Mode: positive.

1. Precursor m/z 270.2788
dominant (above 50% of base peak) | 270.279 [C17H36NO+ precursor]
intermediate (10-50%) | 57.070 [C4H9+], 158.154 [C9H20NO+]
minor (below 10%) | 71.086 [C5H11+], 236.827, 264.940
Annotation: Likely formula C17H35NO ([M+H]+, ion C17H36NO+). Estimated probability 0.96. Eluted at 7.8 min.
Chance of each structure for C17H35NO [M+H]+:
  N,N-bis(2-ethylhexyl)formamide, CCCCC(CC)CN(C=O)CC(CC)CCCC, p=0.28
  N,N-dioctylformamide, CCCCCCCCN(C=O)CCCCCCCC, p=0.06
  N-octylnonanamide, CCCCCCCCNC(=O)CCCCCCCC, p=0.04
  none of these, p=0.62

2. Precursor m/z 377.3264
dominant (above 50% of base peak) | 89.060
intermediate (10-50%) | 133.086, 195.123 [C8H19O5+]
minor (below 10%) | 107.070 [C4H11O3+], 151.096 [C6H15O4+], 177.224, 277.997, 334.158, 335.169, 336.169
Annotation: Likely formula C21H44O5 ([M+H]+, ion C21H45O5+). Likely class: Organooxygen compounds. Estimated probability 0.96. Eluted at 7.4 min.
Chance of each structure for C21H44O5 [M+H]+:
  2-[2-[2-(2-tridecoxyethoxy)ethoxy]ethoxy]ethanol, CCCCCCCCCCCCCOCCOCCOCCOCCO, p=0.46
  2-[2-[2-[2-(11-methyldodecoxy)ethoxy]ethoxy]ethoxy]ethanol, CC(C)CCCCCCCCCCOCCOCCOCCOCCO, p=0.03
  none of these, p=0.51

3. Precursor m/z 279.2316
dominant (above 50% of base peak) | 67.055 [C5H7+], 81.070 [C6H9+], 95.086 [C7H11+], 109.101 [C8H13+]
intermediate (10-50%) | 121.101 [C9H13+], 123.117 [C9H15+], 137.133 [C10H17+], 279.232 [C18H31O2+ precursor]
minor (below 10%) | 69.070 [C5H9+], 210.922
Annotation: The ion is C18H31O2+. Likely class: Fatty Acyls. Estimated probability 1.00. Eluted at 7.4 min.

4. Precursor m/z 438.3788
dominant (above 50% of base peak) | 89.060, 133.086, 239.149 [C10H23O6+]
intermediate (10-50%) | 319.194, 337.205
minor (below 10%) | 107.070, 151.097 [C6H15O4+], 177.113, 195.123, 393.232
Annotation: Likely formula C23H48O6 ([M+NH4]+, ion C23H52NO6+). Likely class: Organooxygen compounds. Estimated probability 0.97. Eluted at 7.4 min.
Chance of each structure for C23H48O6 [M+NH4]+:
  2-[2-[2-[2-(2-tridecoxyethoxy)ethoxy]ethoxy]ethoxy]ethanol, CCCCCCCCCCCCCOCCOCCOCCOCCOCCO, p=0.14
  CCCCCCCCCCCC(C)OCCOCCOCCOCCOCCO (in silico), p=0.09
  CCCCCCCC(CCCCC)OCCOCCOCCOCCOCCO, p=0.03
  none of these, p=0.74

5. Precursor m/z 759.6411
dominant (above 50% of base peak) | 184.074 [C5H15NO4P+]
intermediate (10-50%) | 57.070 [C4H9+], 86.096 [C5H12N+]
minor (below 10%) | 71.086 [C5H11+], 85.101 [C6H13+], 104.055, 125.000, 238.808, 468.087, 522.484
Annotation: Level 3: SM 38:1;O2 | C43H87N2O6P | [M+H]+. Eluted at 8.2 min.

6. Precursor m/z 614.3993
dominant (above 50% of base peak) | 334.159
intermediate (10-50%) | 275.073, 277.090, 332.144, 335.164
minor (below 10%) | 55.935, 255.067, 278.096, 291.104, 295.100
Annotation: No annotation. Eluted at 7.9 min.

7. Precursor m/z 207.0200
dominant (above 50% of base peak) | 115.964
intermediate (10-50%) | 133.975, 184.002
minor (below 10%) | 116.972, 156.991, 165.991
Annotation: No annotation. Eluted at 8.1 min.

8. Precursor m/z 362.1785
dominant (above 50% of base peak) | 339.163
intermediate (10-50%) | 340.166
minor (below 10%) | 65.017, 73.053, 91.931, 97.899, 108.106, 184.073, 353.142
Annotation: Unassigned. Eluted at 8.2 min.

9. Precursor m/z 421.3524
dominant (above 50% of base peak) | 89.060, 133.086
intermediate (10-50%) | 195.123 [C8H19O5+], 239.150 [C10H23O6+]
minor (below 10%) | 76.055, 151.096 [C6H15O4+], 155.010, 177.112, 183.042, 370.373
Annotation: Likely formula C23H48O6 ([M+H]+, ion C23H49O6+). Likely class: Organooxygen compounds. Estimated probability 0.93. Eluted at 7.4 min.
Chance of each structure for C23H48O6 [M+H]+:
  2-[2-[2-[2-(2-tridecoxyethoxy)ethoxy]ethoxy]ethoxy]ethanol, CCCCCCCCCCCCCOCCOCCOCCOCCOCCO, p=0.12
  CCCCCCCCCCCC(C)OCCOCCOCCOCCOCCO (in silico), p=0.03
  none of these, p=0.85

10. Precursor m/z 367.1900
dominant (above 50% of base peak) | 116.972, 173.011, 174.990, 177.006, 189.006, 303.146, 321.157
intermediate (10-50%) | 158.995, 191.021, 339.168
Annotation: Not annotated. Eluted at 7.5 min.

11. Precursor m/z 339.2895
dominant (above 50% of base peak) | 69.070 [C5H9+], 339.290 [C21H39O3+ precursor]
intermediate (10-50%) | 55.055 [C4H7+], 67.055 [C5H7+], 81.070 [C6H9+], 83.086 [C6H11+], 95.086 [C7H11+], 97.101 [C7H13+], 109.101 [C8H13+], 121.101 [C9H13+]
Annotation: Likely formula C21H40O4 ([M+H-H2O]+, ion C21H39O3+). Likely class: Glycerolipids. Estimated probability 0.98. Eluted at 7.7 min.

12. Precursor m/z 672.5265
dominant (above 50% of base peak) | 89.060 [C4H9O2+], 133.086 [C6H13O3+]
intermediate (10-50%) | 177.113 [C8H17O4+]
minor (below 10%) | 87.044, 302.831, 459.280 [C20H43O11+]
Annotation: Likely formula C34H70O11 ([M+NH4]+, ion C34H74NO11+). Likely class: Organooxygen compounds. Estimated probability 0.92. Eluted at 7.6 min.
Chance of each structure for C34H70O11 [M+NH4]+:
  CCCCCCCCCCCCCCOCCOCCOCCOCCOCCOCCOCCOCCOCCOCCO, p=0.28
  CCCCCCCCCCCCC(C)OCCOCCOCCOCCOCCOCCOCCOCCOCCOCCO (in silico), p=0.05
  none of these, p=0.67

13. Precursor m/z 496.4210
dominant (above 50% of base peak) | 89.060, 133.086
intermediate (10-50%) | 177.112, 283.175 [C12H27O7+]
minor (below 10%) | 104.107, 107.070, 184.073, 195.123, 239.149
Annotation: Likely formula C26H54O7 ([M+NH4]+, ion C26H58NO7+). Likely class: Organooxygen compounds. Estimated probability 0.92. Eluted at 7.7 min.
Chance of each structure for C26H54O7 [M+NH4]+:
  3,6,9,12,15,18-Hexaoxadotriacontan-1-ol, CCCCCCCCCCCCCCOCCOCCOCCOCCOCCOCCO, p=0.30
  CCCCCCCCCCCCC(C)OCCOCCOCCOCCOCCOCCO (in silico), p=0.07
  none of these, p=0.63

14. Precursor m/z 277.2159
dominant (above 50% of base peak) | 277.216 [C18H29O2+ precursor]
intermediate (10-50%) | 67.055 [C5H7+], 79.055 [C6H7+], 81.070 [C6H9+], 93.070 [C7H9+], 95.086 [C7H11+], 107.085 [C8H11+], 121.102 [C9H13+], 135.117 [C10H15+], 149.133 [C11H17+]
Annotation: The ion is C18H29O2+. Estimated probability 1.00. Eluted at 7.4 min.

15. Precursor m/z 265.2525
dominant (above 50% of base peak) | 69.070 [C5H9+], 95.086 [C7H11+], 265.253 [C18H33O+ precursor]
intermediate (10-50%) | 67.055 [C5H7+], 81.070 [C6H9+], 83.086 [C6H11+], 97.101 [C7H13+], 109.101 [C8H13+], 121.101 [C9H13+], 135.117 [C10H15+]
Annotation: The ion is C18H33O+. Likely class: Fatty Acyls. Estimated probability 1.00. Eluted at 7.7 min.

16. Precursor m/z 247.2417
dominant (above 50% of base peak) | 121.101 [C9H13+], 124.087, 135.117 [C10H15+], 247.242 [C18H31+ precursor]
intermediate (10-50%) | 67.055 [C5H7+], 79.054 [C6H7+], 81.070 [C6H9+], 93.070 [C7H9+], 95.085 [C7H11+], 107.086 [C8H11+]
Annotation: The ion is C18H31+. Estimated probability 1.00. Eluted at 7.8 min.

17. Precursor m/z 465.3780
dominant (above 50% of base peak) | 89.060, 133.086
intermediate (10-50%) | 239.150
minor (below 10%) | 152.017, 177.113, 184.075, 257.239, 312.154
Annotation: Likely formula C25H52O7 ([M+H]+, ion C25H53O7+). Likely class: Organooxygen compounds. Estimated probability 0.96. Eluted at 7.4 min.
Chance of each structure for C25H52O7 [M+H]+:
  CCCCCCCCCCCCCOCCOCCOCCOCCOCCOCCO, p=0.18
  CCCCCCCCCCCC(C)OCCOCCOCCOCCOCCOCCO (in silico), p=0.09
  none of these, p=0.73

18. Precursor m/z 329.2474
dominant (above 50% of base peak) | 329.247 [C22H33O2+ precursor]
intermediate (10-50%) | 81.070 [C6H9+], 93.070 [C7H9+], 95.086 [C7H11+], 119.086 [C9H11+], 121.101 [C9H13+], 133.101 [C10H13+], 135.117 [C10H15+], 147.117 [C11H15+], 161.133 [C12H17+]
Annotation: The ion is C22H33O2+. Likely class: Fatty Acyls. Estimated probability 1.00. Eluted at 7.7 min.

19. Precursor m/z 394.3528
dominant (above 50% of base peak) | 89.060, 195.123 [C8H19O5+]
intermediate (10-50%) | 133.086
minor (below 10%) | 107.070 [C4H11O3+], 155.010, 177.111, 197.118, 319.195, 337.206, 374.260
Annotation: Likely formula C21H44O5 ([M+NH4]+, ion C21H48NO5+). Likely class: Organooxygen compounds. Estimated probability 0.96. Eluted at 7.4 min.
Chance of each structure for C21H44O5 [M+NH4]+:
  2-[2-[2-(2-tridecoxyethoxy)ethoxy]ethoxy]ethanol, CCCCCCCCCCCCCOCCOCCOCCOCCO, p=0.13
  2-[2-[2-(2-tridecan-7-yloxyethoxy)ethoxy]ethoxy]ethanol, CCCCCCC(CCCCCC)OCCOCCOCCOCCO, p=0.06
  CCCCCCCCCCCC(C)OCCOCCOCCOCCO (in silico), p=0.04
  none of these, p=0.77

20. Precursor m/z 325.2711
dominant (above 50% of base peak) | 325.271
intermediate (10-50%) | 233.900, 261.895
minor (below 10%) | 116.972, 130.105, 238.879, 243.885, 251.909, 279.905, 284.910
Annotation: No annotation. Eluted at 7.8 min.

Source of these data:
Sample origin: Mus musculus
Mass spectrometer: Q Exactive
Extract: methanol-water (1:1)
Method: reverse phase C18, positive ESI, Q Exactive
Dataset: ABX 3D Mouse Plates 1-16
